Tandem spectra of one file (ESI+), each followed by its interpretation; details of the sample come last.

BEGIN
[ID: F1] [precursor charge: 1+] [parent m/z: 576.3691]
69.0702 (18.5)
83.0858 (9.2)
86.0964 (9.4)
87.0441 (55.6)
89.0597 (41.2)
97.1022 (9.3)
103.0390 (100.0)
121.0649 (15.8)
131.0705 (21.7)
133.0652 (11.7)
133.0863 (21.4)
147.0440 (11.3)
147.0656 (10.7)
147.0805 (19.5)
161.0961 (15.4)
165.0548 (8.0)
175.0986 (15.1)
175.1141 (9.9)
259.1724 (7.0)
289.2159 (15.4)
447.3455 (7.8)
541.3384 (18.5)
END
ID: C29H54NO10+; most likely C29H50O10 as [M+NH4]+. No structure assigned. (p = 0.91). Elutes at 4.6 min.
Peak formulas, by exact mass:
  541.3384 C29H49O9+ (H2O + NH3 lost)
  447.3455 C28H47O4+
  289.2159 C19H29O2+
  175.0986 C11H13NO+•
  165.0548 C9H9O3+
  161.0961 C11H13O+
  147.0805 C10H11O+
  147.0656 C6H11O4+
  147.0440 C9H7O2+
  133.0863 C6H13O3+
  133.0652 C9H9O+
  131.0705 C6H11O3+
  121.0649 C8H9O+
  103.0390 C4H7O3+
  97.1022 C7H13+
  89.0597 C4H9O2+
  87.0441 C4H7O2+
  83.0858 C6H11+
  69.0702 C5H9+

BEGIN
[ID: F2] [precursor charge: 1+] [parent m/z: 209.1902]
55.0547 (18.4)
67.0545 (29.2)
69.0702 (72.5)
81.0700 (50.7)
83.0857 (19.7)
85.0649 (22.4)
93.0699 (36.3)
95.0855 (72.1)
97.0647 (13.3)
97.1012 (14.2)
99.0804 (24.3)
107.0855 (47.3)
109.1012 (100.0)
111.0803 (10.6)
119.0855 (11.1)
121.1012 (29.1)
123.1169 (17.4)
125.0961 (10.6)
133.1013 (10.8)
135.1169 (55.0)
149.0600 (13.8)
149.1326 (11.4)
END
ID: Level 3: related to the [M+H]+ ion of b-Caryophyllene oxide, C=C1CCC2OC2(C)CCC2C1CC2(C)C, with -C (-12.0000 Da). That gives C14H24O ([M+H]+). The scaffold is a hypothesis. Elutes at 4.2 min.
Peak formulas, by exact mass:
  149.1326 C11H17+ (C3H8O lost)
  135.1169 C10H15+ (C4H10O lost)
  125.0961 C8H13O+ (C6H12 lost)
  123.1169 C9H15+ (C5H10O lost)
  121.1012 C9H13+ (C5H12O lost)
  111.0803 C7H11O+ (C7H14 lost)
  109.1012 C8H13+
  107.0855 C8H11+
  99.0804 C6H11O+
  97.1012 C7H13+
  97.0647 C6H9O+
  95.0855 C7H11+
  93.0699 C7H9+
  85.0649 C5H9O+
  83.0857 C6H11+
  81.0700 C6H9+
  69.0702 C5H9+
  67.0545 C5H7+
  55.0547 C4H7+

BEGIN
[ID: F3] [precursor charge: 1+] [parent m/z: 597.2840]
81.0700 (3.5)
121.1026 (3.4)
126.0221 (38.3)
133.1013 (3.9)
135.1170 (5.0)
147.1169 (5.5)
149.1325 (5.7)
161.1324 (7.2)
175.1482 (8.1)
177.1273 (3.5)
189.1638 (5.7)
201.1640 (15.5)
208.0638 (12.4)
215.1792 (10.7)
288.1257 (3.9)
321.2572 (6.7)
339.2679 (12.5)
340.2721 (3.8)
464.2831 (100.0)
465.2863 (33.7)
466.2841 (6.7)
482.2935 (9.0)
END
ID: [M+NH4]+ of C26H45NO9S2: Taurochenodeoxycholic acid 3-sulfate, CC(CCC(=O)NCCS(=O)(=O)O)C1CCC2C3C(O)CC4CC(OS(=O)(=O)O)CCC4(C)C3CCC12C, or an isomer much like it. (p = 0.91). Elutes at 4.1 min.
Peak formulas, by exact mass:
  466.2841 C22H44NO7S+
  464.2831 C22H42NO9+
  339.2679 C24H35O+
  215.1792 C16H23+
  208.0638 C7H14NO4S+
  201.1640 C15H21+
  189.1638 C14H21+
  175.1482 C13H19+
  161.1324 C12H17+
  149.1325 C11H17+
  147.1169 C11H15+
  135.1170 C10H15+
  126.0221 C2H8NO3S+
Chance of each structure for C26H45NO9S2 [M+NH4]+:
  Taurochenodeoxycholic acid 3-sulfate, CC(CCC(=O)NCCS(=O)(=O)O)C1CCC2C3C(O)CC4CC(OS(=O)(=O)O)CCC4(C)C3CCC12C (0.38)
  Taurochenodeoxycholic acid 7-sulfate, CC(CCC(=O)NCCS(=O)(=O)O)C1CCC2C3C(OS(=O)(=O)O)CC4CC(O)CCC4(C)C3CCC12C (0.12)
  taurodeoxycholic acid 3-sulfate, CC(CCC(=O)NCCS(=O)(=O)O)C1CCC2C3CCC4CC(OS(=O)(=O)O)CCC4(C)C3CC(O)C12C (0.09)
  none of these (0.41)

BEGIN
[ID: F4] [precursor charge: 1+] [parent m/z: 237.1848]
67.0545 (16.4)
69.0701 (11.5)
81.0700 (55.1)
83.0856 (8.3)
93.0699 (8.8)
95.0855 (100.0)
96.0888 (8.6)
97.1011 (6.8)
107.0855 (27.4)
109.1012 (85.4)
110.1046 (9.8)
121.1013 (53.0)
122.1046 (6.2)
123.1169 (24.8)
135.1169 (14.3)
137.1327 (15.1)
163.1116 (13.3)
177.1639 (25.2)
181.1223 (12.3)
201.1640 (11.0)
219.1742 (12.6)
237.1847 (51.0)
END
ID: Composition C15H25O2+; not identified further. (p = 1.00). Elutes at 4.6 min.
Peak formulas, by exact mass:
  237.1847 C15H25O2+ precursor
  219.1742 C15H23O+ (H2O lost)
  201.1640 C15H21+ (2 H2O lost)
  181.1223 C11H17O2+ (C4H8 lost)
  177.1639 C13H21+ (C2H4O2 lost)
  163.1116 C11H15O+ (C4H10O lost)
  137.1327 C10H17+
  135.1169 C10H15+
  123.1169 C9H15+
  121.1013 C9H13+
  109.1012 C8H13+
  107.0855 C8H11+
  97.1011 C7H13+
  95.0855 C7H11+
  93.0699 C7H9+
  83.0856 C6H11+
  81.0700 C6H9+
  69.0701 C5H9+
  67.0545 C5H7+

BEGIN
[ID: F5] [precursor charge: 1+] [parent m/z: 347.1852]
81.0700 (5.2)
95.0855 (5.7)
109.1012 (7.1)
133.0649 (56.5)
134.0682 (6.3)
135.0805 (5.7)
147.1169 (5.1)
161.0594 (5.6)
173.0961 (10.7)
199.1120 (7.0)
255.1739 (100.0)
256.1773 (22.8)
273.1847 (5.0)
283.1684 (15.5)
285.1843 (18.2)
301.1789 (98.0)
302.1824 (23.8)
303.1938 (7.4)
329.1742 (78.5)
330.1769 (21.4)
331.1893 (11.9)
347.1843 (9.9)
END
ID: C20H27O5+; most likely C20H26O5 as [M+H]+. No structure assigned. (p = 0.96). Elutes at 4.1 min.
Peak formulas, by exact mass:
  347.1843 C20H27O5+ precursor
  329.1742 C20H25O4+ (H2O lost)
  303.1938 C19H27O3+ (CO2 lost)
  301.1789 C19H25O3+ (CH2O2 lost)
  285.1843 C19H25O2+ (CH2O3 lost)
  283.1684 C19H23O2+ (CH2O2 + H2O lost)
  273.1847 C18H25O2+ (C2H2O3 lost)
  255.1739 C18H23O+ (C2H4O4 lost)
  199.1120 C14H15O+
  173.0961 C12H13O+
  161.0594 C10H9O2+
  147.1169 C11H15+
  135.0805 C9H11O+
  133.0649 C9H9O+
  109.1012 C8H13+
  95.0855 C7H11+
  81.0700 C6H9+

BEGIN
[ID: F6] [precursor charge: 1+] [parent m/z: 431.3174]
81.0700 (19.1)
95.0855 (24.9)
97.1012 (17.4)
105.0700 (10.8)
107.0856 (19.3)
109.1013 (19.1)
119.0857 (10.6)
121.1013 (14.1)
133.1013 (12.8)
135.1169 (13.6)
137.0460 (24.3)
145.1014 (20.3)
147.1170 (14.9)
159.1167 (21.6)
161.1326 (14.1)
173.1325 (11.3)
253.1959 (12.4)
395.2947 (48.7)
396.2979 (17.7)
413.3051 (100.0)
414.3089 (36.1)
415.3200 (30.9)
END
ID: Composition C27H43O4+; not identified further. (p = 0.93). Elutes at 4.5 min.
Peak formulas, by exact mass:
  413.3051 C27H41O3+ (H2O lost)
  395.2947 C27H39O2+ (2 H2O lost)
  253.1959 C19H25+
  173.1325 C13H17+
  161.1326 C12H17+
  159.1167 C12H15+
  147.1170 C11H15+
  145.1014 C11H13+
  135.1169 C10H15+
  133.1013 C10H13+
  121.1013 C9H13+
  119.0857 C9H11+
  109.1013 C8H13+
  107.0856 C8H11+
  105.0700 C8H9+
  97.1012 C7H13+
  95.0855 C7H11+
  81.0700 C6H9+

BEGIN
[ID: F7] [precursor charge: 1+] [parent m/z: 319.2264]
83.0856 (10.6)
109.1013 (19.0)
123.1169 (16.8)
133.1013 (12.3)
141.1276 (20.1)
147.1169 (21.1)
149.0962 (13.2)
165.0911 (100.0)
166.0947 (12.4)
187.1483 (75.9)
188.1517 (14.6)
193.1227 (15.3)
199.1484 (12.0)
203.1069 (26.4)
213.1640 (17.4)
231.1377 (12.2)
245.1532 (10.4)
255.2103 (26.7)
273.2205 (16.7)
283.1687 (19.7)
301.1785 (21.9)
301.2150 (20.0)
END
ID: Composition C20H31O3+; not identified further. (p = 1.00). Elutes at 4.4 min.
Peak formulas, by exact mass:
  301.2150 C20H29O2+ (H2O lost)
  273.2205 C19H29O+ (CH2O2 lost)
  255.2103 C19H27+ (CH2O2 + H2O lost)
  245.1532 C16H21O2+ (C4H10O lost)
  231.1377 C15H19O2+ (C5H12O lost)
  213.1640 C16H21+
  203.1069 C13H15O2+
  199.1484 C15H19+
  193.1227 C12H17O2+
  187.1483 C14H19+
  165.0911 C10H13O2+
  149.0962 C10H13O+
  147.1169 C11H15+
  141.1276 C9H17O+
  133.1013 C10H13+
  123.1169 C9H15+
  109.1013 C8H13+
  83.0856 C6H11+

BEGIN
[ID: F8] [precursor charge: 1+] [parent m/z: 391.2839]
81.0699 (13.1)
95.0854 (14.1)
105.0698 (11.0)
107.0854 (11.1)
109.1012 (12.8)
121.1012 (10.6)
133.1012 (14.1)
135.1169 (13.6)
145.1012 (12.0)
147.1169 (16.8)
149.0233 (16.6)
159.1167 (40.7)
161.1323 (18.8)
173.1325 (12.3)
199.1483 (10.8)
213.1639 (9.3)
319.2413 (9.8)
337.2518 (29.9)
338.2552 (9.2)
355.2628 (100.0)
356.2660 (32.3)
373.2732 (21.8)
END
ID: C24H39O4+; most likely C24H38O4 as [M+H]+. No structure assigned. Likely class: Steroids and steroid derivatives. (p = 0.81). Elutes at 4.2 min.
Peak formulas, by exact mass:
  373.2732 C24H37O3+ (H2O lost)
  355.2628 C24H35O2+ (2 H2O lost)
  337.2518 C24H33O+ (3 H2O lost)
  319.2413 C24H31+ (H8O4 lost)
  213.1639 C16H21+
  199.1483 C15H19+
  173.1325 C13H17+
  161.1323 C12H17+
  159.1167 C12H15+
  149.0233 C8H5O3+
  147.1169 C11H15+
  145.1012 C11H13+
  135.1169 C10H15+
  133.1012 C10H13+
  121.1012 C9H13+
  109.1012 C8H13+
  107.0854 C8H11+
  105.0698 C8H9+
  95.0854 C7H11+
  81.0699 C6H9+
Chance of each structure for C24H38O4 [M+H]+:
  3beta,6beta-Dihydroxychol-4-en-24-oic Acid, CC(CCC(=O)O)C1CCC2C3CC(O)C4=CC(O)CCC4(C)C3CCC12C (0.06)
  3beta,7beta-Dihydroxychol-5-en-24-oic Acid, CC(CCC(=O)O)C1CCC2C3C(O)C=C4CC(O)CCC4(C)C3CCC12C (0.06)
  none of these (0.88)

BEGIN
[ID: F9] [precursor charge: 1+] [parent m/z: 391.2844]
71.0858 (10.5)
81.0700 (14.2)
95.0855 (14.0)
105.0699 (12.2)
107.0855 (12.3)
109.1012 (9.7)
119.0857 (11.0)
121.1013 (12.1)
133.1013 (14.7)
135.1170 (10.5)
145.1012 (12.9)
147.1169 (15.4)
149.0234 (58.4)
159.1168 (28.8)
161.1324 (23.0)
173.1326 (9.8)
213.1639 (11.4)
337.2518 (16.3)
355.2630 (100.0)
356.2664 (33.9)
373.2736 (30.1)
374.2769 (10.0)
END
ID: Composition C24H39O4+; not identified further. (p = 1.00). Elutes at 4.4 min.
Peak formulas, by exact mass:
  373.2736 C24H37O3+ (H2O lost)
  355.2630 C24H35O2+ (2 H2O lost)
  337.2518 C24H33O+ (3 H2O lost)
  213.1639 C16H21+
  173.1326 C13H17+
  161.1324 C12H17+
  159.1168 C12H15+
  149.0234 C8H5O3+
  147.1169 C11H15+
  145.1012 C11H13+
  135.1170 C10H15+
  133.1013 C10H13+
  121.1013 C9H13+
  119.0857 C9H11+
  109.1012 C8H13+
  107.0855 C8H11+
  105.0699 C8H9+
  95.0855 C7H11+
  81.0700 C6H9+
  71.0858 C5H11+

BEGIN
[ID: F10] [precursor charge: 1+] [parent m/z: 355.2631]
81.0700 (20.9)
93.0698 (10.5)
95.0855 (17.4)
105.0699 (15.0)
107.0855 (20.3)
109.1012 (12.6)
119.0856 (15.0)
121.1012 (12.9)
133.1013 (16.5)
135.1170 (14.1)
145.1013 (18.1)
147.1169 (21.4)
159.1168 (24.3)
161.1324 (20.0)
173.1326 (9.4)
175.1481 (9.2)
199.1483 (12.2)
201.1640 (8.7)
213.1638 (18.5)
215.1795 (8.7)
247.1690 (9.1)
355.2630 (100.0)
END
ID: Composition C24H35O2+; not identified further. Possibly formed in the source. (p = 1.00). Elutes at 4.4 min.
Peak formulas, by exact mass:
  355.2630 C24H35O2+ precursor
  247.1690 C16H23O2+
  215.1795 C16H23+
  213.1638 C16H21+
  201.1640 C15H21+
  199.1483 C15H19+
  175.1481 C13H19+
  173.1326 C13H17+
  161.1324 C12H17+
  159.1168 C12H15+
  147.1169 C11H15+
  145.1013 C11H13+
  135.1170 C10H15+
  133.1013 C10H13+
  121.1012 C9H13+
  119.0856 C9H11+
  109.1012 C8H13+
  107.0855 C8H11+
  105.0699 C8H9+
  95.0855 C7H11+
  93.0698 C7H9+
  81.0700 C6H9+

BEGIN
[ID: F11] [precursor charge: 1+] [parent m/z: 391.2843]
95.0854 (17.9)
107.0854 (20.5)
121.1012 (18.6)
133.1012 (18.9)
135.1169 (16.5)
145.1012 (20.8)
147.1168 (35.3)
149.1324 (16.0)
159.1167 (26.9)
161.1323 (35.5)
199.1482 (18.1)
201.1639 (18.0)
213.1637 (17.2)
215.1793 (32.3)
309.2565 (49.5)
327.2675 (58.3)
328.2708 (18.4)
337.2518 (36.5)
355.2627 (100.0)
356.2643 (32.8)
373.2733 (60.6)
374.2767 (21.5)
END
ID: Putatively 12-Ketolithocholic acid (C24H38O4, [M+H]+): CC(CCC(=O)O)C1CCC2C3CCC4CC(O)CCC4(C)C3CC(=O)C12C. Elutes at 4.6 min.
Peak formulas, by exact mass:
  373.2733 C24H37O3+ (H2O lost)
  355.2627 C24H35O2+ (2 H2O lost)
  337.2518 C24H33O+ (3 H2O lost)
  327.2675 C23H35O+ (CH2O2 + H2O lost)
  309.2565 C23H33+ (CH6O4 lost)
  215.1793 C16H23+
  213.1637 C16H21+
  201.1639 C15H21+
  199.1482 C15H19+
  161.1323 C12H17+
  159.1167 C12H15+
  149.1324 C11H17+
  147.1168 C11H15+
  145.1012 C11H13+
  135.1169 C10H15+
  133.1012 C10H13+
  121.1012 C9H13+
  107.0854 C8H11+
  95.0854 C7H11+

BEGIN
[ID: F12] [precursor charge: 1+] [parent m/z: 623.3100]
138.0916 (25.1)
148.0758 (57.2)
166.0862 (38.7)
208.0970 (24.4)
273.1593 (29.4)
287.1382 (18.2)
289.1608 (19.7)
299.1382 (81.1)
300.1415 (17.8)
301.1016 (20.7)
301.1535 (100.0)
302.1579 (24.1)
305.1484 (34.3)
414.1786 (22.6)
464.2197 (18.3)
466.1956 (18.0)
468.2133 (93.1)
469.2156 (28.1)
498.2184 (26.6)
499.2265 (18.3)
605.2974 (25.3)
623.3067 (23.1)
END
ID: C33H43N4O8+; most likely C33H42N4O8 as [M+H]+. No structure assigned. (p = 0.93). Elutes at 4.0 min.
Peak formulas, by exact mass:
  623.3067 C33H43N4O8+ precursor
  605.2974 C33H41N4O7+ (H2O lost)
  498.2184 C30H30N2O5+•
  468.2133 C25H30N3O6+
  466.1956 C25H28N3O6+
  305.1484 C16H21N2O4+
  301.1535 C17H21N2O3+
  299.1382 C17H19N2O3+
  289.1608 C21H21O+
  287.1382 C16H19N2O3+
  273.1593 C16H21N2O2+
  208.0970 C11H14NO3+
  166.0862 C9H12NO2+
  148.0758 C9H10NO+
  138.0916 C8H12NO+

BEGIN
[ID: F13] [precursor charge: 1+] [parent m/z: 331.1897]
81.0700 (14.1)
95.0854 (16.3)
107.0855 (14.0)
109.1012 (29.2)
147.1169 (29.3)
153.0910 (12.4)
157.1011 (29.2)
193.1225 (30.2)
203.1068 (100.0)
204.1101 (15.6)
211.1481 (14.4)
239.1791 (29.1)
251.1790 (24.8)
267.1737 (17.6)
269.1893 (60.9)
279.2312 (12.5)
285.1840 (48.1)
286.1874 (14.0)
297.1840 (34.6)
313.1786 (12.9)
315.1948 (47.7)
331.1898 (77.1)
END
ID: C20H27O4+; most likely C20H26O4 as [M+H]+. No structure assigned. (p = 0.86). Elutes at 4.0 min.
Peak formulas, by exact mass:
  331.1898 C20H27O4+ precursor
  313.1786 C20H25O3+ (H2O lost)
  285.1840 C19H25O2+ (CH2O2 lost)
  269.1893 C19H25O+ (CH2O3 lost)
  267.1737 C19H23O+ (CH2O2 + H2O lost)
  251.1790 C19H23+ (CH4O4 lost)
  239.1791 C18H23+ (C2H4O4 lost)
  211.1481 C16H19+
  203.1068 C13H15O2+
  193.1225 C12H17O2+
  157.1011 C12H13+
  153.0910 C9H13O2+
  147.1169 C11H15+
  109.1012 C8H13+
  107.0855 C8H11+
  95.0854 C7H11+
  81.0700 C6H9+
Chance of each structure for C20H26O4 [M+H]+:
  CC(C(=O)O)c1ccc2c(c1)CCC1C(C)(C(=O)O)CCCC21C (0.11)
  15-Hydroxy-7-oxodehydroabietic acid, CC(C)(O)c1ccc2c(c1)C(=O)CC1C(C)(C(=O)O)CCCC21C (0.06)
  none of these (0.83)

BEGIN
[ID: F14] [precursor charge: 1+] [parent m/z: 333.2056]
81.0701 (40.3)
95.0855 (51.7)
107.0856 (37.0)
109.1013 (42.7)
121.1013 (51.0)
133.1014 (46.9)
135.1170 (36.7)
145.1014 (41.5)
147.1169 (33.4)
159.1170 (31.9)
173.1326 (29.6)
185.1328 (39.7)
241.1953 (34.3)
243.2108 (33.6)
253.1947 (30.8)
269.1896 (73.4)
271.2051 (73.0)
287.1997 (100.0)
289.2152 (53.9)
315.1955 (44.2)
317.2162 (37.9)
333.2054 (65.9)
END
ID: Composition C20H29O4+; not identified further. (p = 1.00). Elutes at 4.2 min.
Peak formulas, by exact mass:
  333.2054 C20H29O4+ precursor
  315.1955 C20H27O3+ (H2O lost)
  289.2152 C19H29O2+ (CO2 lost)
  287.1997 C19H27O2+ (CH2O2 lost)
  271.2051 C19H27O+ (CH2O3 lost)
  269.1896 C19H25O+ (CH2O2 + H2O lost)
  253.1947 C19H25+ (CH4O4 lost)
  243.2108 C18H27+ (C2H2O4 lost)
  241.1953 C18H25+ (C2H4O4 lost)
  185.1328 C14H17+
  173.1326 C13H17+
  159.1170 C12H15+
  147.1169 C11H15+
  145.1014 C11H13+
  135.1170 C10H15+
  133.1014 C10H13+
  121.1013 C9H13+
  109.1013 C8H13+
  107.0856 C8H11+
  95.0855 C7H11+
  81.0701 C6H9+

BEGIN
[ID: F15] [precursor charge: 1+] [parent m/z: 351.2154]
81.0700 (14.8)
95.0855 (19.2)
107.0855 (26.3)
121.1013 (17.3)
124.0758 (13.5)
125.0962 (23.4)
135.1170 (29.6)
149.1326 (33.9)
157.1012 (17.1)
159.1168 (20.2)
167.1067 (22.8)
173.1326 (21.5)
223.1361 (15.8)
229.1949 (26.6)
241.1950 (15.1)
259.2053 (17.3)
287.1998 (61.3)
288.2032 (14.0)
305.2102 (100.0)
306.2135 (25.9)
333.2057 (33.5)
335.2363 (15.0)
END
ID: C20H31O5+; most likely C20H30O5 as [M+H]+. No structure assigned. (p = 0.95). Elutes at 4.4 min.
Peak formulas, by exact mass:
  333.2057 C20H29O4+ (H2O lost)
  305.2102 C19H29O3+ (CH2O2 lost)
  287.1998 C19H27O2+ (CH2O2 + H2O lost)
  259.2053 C18H27O+ (C2H4O4 lost)
  241.1950 C18H25+
  229.1949 C17H25+
  173.1326 C13H17+
  167.1067 C10H15O2+
  159.1168 C12H15+
  157.1012 C12H13+
  149.1326 C11H17+
  135.1170 C10H15+
  125.0962 C8H13O+
  121.1013 C9H13+
  107.0855 C8H11+
  95.0855 C7H11+
  81.0700 C6H9+

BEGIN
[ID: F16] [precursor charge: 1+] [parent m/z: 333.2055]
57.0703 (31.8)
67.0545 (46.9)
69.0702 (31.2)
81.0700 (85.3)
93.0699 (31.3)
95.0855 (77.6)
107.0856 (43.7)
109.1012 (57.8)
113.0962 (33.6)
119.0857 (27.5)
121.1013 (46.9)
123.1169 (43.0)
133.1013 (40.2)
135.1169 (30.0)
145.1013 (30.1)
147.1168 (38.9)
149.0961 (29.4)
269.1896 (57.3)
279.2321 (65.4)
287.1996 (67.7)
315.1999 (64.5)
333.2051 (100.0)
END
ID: Composition C20H29O4+; not identified further. (p = 1.00). Elutes at 4.5 min.
Peak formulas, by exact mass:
  333.2051 C20H29O4+ precursor
  287.1996 C19H27O2+ (CH2O2 lost)
  269.1896 C19H25O+ (CH2O2 + H2O lost)
  149.0961 C10H13O+
  147.1168 C11H15+
  145.1013 C11H13+
  135.1169 C10H15+
  133.1013 C10H13+
  123.1169 C9H15+
  121.1013 C9H13+
  119.0857 C9H11+
  113.0962 C7H13O+
  109.1012 C8H13+
  107.0856 C8H11+
  95.0855 C7H11+
  93.0699 C7H9+
  81.0700 C6H9+
  69.0702 C5H9+
  67.0545 C5H7+
  57.0703 C4H9+

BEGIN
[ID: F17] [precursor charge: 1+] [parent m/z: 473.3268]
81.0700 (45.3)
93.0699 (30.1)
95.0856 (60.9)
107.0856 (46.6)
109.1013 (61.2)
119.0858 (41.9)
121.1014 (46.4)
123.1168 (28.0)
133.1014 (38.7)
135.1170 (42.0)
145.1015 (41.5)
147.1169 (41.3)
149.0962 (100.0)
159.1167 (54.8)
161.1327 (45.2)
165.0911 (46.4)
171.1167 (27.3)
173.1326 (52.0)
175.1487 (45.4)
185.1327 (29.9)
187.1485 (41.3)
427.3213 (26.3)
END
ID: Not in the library, but it fragments like Platanic acid (CC(=O)C1CCC2(C(=O)O)CCC3(C)C(CCC4C5(C)CCC(O)C(C)(C)C5CCC43C)C12) offset by +13.9793 = +O -H2. Formula C29H44O5, [M+H]+. The link is tentative. Elutes at 4.4 min.
Peak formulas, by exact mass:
  427.3213 C28H43O3+ (CH2O2 lost)
  187.1485 C14H19+
  185.1327 C14H17+
  175.1487 C13H19+
  173.1326 C13H17+
  171.1167 C13H15+
  161.1327 C12H17+
  159.1167 C12H15+
  149.0962 C10H13O+
  147.1169 C11H15+
  145.1015 C11H13+
  135.1170 C10H15+
  133.1014 C10H13+
  123.1168 C9H15+
  121.1014 C9H13+
  119.0858 C9H11+
  109.1013 C8H13+
  107.0856 C8H11+
  95.0856 C7H11+
  93.0699 C7H9+
  81.0700 C6H9+

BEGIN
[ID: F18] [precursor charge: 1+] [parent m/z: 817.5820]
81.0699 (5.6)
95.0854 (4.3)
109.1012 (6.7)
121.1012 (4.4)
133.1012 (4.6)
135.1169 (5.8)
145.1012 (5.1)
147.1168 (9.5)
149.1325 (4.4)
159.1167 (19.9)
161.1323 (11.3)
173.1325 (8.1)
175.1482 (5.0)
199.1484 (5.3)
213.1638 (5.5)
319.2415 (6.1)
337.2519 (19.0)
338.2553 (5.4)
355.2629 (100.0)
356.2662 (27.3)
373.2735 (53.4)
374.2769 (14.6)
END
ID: Composition C48H81O10+; not identified further. (p = 1.00). Elutes at 4.0 min.
Peak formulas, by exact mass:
  373.2735 C24H37O3+
  355.2629 C24H35O2+
  337.2519 C24H33O+
  319.2415 C24H31+
  213.1638 C16H21+
  199.1484 C15H19+
  175.1482 C13H19+
  173.1325 C13H17+
  161.1323 C12H17+
  159.1167 C12H15+
  149.1325 C11H17+
  147.1168 C11H15+
  145.1012 C11H13+
  135.1169 C10H15+
  133.1012 C10H13+
  121.1012 C9H13+
  109.1012 C8H13+
  95.0854 C7H11+
  81.0699 C6H9+
Chance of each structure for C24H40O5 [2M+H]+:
  Muricholic acid, CC(CCC(=O)O)C1CCC2C3C(O)C(O)C4CC(O)CCC4(C)C3CCC12C (0.30)
  none of these (0.70)

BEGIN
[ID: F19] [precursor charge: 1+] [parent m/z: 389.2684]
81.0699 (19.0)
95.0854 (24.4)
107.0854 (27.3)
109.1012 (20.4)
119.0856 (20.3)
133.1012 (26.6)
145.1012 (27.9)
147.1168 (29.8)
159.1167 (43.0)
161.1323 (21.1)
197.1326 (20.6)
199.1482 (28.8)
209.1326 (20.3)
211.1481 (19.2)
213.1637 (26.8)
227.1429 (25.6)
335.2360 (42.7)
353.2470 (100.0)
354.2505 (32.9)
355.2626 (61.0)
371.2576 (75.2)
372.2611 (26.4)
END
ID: Composition C24H37O4+; not identified further. Possibly formed in the source. (p = 1.00). Elutes at 4.1 min.
Peak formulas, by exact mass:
  371.2576 C24H35O3+ (H2O lost)
  353.2470 C24H33O2+ (2 H2O lost)
  335.2360 C24H31O+ (3 H2O lost)
  227.1429 C16H19O+
  213.1637 C16H21+
  211.1481 C16H19+
  209.1326 C16H17+
  199.1482 C15H19+
  197.1326 C15H17+
  161.1323 C12H17+
  159.1167 C12H15+
  147.1168 C11H15+
  145.1012 C11H13+
  133.1012 C10H13+
  119.0856 C9H11+
  109.1012 C8H13+
  107.0854 C8H11+
  95.0854 C7H11+
  81.0699 C6H9+

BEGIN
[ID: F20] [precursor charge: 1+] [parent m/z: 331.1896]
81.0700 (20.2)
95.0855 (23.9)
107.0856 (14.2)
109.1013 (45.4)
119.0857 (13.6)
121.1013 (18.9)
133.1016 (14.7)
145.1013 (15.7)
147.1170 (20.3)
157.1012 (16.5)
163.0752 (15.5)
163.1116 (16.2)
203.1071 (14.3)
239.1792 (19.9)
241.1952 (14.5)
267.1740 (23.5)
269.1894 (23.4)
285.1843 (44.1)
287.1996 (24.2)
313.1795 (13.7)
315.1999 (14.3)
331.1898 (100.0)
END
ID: Composition C20H27O4+; not identified further. (p = 0.99). Elutes at 4.6 min.
Peak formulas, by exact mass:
  331.1898 C20H27O4+ precursor
  313.1795 C20H25O3+ (H2O lost)
  287.1996 C19H27O2+ (CO2 lost)
  285.1843 C19H25O2+ (CH2O2 lost)
  269.1894 C19H25O+ (CH2O3 lost)
  267.1740 C19H23O+ (CH2O2 + H2O lost)
  241.1952 C18H25+ (C2H2O4 lost)
  239.1792 C18H23+ (C2H4O4 lost)
  203.1071 C13H15O2+
  163.1116 C11H15O+
  163.0752 C10H11O2+
  157.1012 C12H13+
  147.1170 C11H15+
  145.1013 C11H13+
  133.1016 C10H13+
  121.1013 C9H13+
  119.0857 C9H11+
  109.1013 C8H13+
  107.0856 C8H11+
  95.0855 C7H11+
  81.0700 C6H9+

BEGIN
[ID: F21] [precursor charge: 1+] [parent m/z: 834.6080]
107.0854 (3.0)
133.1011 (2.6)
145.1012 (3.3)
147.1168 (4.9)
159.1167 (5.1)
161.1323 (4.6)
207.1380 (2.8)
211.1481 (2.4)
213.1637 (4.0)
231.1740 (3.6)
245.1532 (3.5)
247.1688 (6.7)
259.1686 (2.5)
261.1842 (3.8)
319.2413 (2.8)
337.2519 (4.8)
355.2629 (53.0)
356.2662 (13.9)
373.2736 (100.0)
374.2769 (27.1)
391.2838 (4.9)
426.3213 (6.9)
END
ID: Composition C48H84NO10+; not identified further. (p = 0.95). Elutes at 4.3 min.
Peak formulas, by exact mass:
  426.3213 C24H44NO5+
  391.2838 C24H39O4+
  373.2736 C24H37O3+
  355.2629 C24H35O2+
  337.2519 C24H33O+
  247.1688 C16H23O2+
  213.1637 C16H21+
  161.1323 C12H17+
  159.1167 C12H15+
  147.1168 C11H15+

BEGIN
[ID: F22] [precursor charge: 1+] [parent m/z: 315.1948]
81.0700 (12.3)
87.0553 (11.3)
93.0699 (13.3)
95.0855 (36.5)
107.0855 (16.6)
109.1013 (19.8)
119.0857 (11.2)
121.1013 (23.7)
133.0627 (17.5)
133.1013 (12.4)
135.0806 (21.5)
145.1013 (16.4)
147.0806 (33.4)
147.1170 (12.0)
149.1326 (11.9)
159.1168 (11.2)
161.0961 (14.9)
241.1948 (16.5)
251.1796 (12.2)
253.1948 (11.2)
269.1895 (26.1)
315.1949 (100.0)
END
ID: Composition C20H27O3+; not identified further. (p = 1.00). Elutes at 4.7 min.
Peak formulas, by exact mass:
  315.1949 C20H27O3+ precursor
  269.1895 C19H25O+ (CH2O2 lost)
  253.1948 C19H25+ (CH2O3 lost)
  251.1796 C19H23+ (CH2O2 + H2O lost)
  241.1948 C18H25+ (C2H2O3 lost)
  161.0961 C11H13O+
  159.1168 C12H15+
  149.1326 C11H17+
  147.1170 C11H15+
  147.0806 C10H11O+
  145.1013 C11H13+
  135.0806 C9H11O+
  133.1013 C10H13+
  121.1013 C9H13+
  119.0857 C9H11+
  109.1013 C8H13+
  107.0855 C8H11+
  95.0855 C7H11+
  93.0699 C7H9+
  81.0700 C6H9+

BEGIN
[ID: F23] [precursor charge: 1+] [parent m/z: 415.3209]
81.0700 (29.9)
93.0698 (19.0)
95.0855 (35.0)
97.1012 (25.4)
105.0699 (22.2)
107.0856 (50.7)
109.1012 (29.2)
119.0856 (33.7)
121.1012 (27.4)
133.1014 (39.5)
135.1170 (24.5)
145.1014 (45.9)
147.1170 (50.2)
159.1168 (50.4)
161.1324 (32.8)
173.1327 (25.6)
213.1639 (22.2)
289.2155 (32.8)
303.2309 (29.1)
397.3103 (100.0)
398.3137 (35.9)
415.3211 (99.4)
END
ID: Composition C27H43O3+; not identified further. Likely class: Steroids and steroid derivatives. (p = 1.00). Elutes at 4.7 min.
Peak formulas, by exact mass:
  415.3211 C27H43O3+ precursor
  397.3103 C27H41O2+ (H2O lost)
  303.2309 C20H31O2+
  289.2155 C19H29O2+
  213.1639 C16H21+
  173.1327 C13H17+
  161.1324 C12H17+
  159.1168 C12H15+
  147.1170 C11H15+
  145.1014 C11H13+
  135.1170 C10H15+
  133.1014 C10H13+
  121.1012 C9H13+
  119.0856 C9H11+
  109.1012 C8H13+
  107.0856 C8H11+
  105.0699 C8H9+
  97.1012 C7H13+
  95.0855 C7H11+
  93.0698 C7H9+
  81.0700 C6H9+

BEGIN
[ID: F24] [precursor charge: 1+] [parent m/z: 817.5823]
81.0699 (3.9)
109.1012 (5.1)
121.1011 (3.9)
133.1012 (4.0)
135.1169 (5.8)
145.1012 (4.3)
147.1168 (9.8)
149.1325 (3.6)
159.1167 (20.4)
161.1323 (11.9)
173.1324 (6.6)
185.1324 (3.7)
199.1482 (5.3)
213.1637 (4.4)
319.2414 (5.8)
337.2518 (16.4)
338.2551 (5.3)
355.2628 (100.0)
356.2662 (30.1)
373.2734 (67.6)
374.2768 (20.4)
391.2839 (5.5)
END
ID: Composition C48H81O10+; not identified further. (p = 1.00). Elutes at 4.2 min.
Peak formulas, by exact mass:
  391.2839 C24H39O4+
  373.2734 C24H37O3+
  355.2628 C24H35O2+
  337.2518 C24H33O+
  319.2414 C24H31+
  213.1637 C16H21+
  199.1482 C15H19+
  173.1324 C13H17+
  161.1323 C12H17+
  159.1167 C12H15+
  147.1168 C11H15+
  145.1012 C11H13+
  135.1169 C10H15+
  109.1012 C8H13+
Chance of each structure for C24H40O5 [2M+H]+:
  Muricholic acid, CC(CCC(=O)O)C1CCC2C3C(O)C(O)C4CC(O)CCC4(C)C3CCC12C (0.30)
  none of these (0.70)

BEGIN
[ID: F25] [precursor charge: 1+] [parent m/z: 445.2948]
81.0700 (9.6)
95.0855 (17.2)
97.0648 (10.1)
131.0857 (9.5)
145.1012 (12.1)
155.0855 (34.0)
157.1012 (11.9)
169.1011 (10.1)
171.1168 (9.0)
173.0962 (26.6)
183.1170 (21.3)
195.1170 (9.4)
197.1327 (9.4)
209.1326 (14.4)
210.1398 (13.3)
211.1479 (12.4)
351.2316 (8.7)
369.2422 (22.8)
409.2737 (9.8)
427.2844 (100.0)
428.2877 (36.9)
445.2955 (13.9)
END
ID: Composition C27H41O5+; not identified further. (p = 1.00). Elutes at 4.6 min.
Peak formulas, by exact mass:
  445.2955 C27H41O5+ precursor
  427.2844 C27H39O4+ (H2O lost)
  409.2737 C27H37O3+ (2 H2O lost)
  369.2422 C24H33O3+ (C3H8O2 lost)
  351.2316 C24H31O2+ (C3H10O3 lost)
  211.1479 C16H19+
  210.1398 C16H18+•
  209.1326 C16H17+
  197.1327 C15H17+
  195.1170 C15H15+
  183.1170 C14H15+
  173.0962 C12H13O+
  171.1168 C13H15+
  169.1011 C13H13+
  157.1012 C12H13+
  155.0855 C12H11+
  145.1012 C11H13+
  131.0857 C10H11+
  97.0648 C6H9O+
  95.0855 C7H11+
  81.0700 C6H9+

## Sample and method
Source: Mus musculus
Acquired on: Q Exactive
Study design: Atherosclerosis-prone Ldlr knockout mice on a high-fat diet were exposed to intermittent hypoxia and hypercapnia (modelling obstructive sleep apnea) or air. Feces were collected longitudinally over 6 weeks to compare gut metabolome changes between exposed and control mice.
Genotype: Ldlr knockout
Health: healthy
Material: feces
Medium: high-fat diet
Method: RPLC positive mode Q Exactive
Treatment: air (control)
Time: age 14 weeks
Study: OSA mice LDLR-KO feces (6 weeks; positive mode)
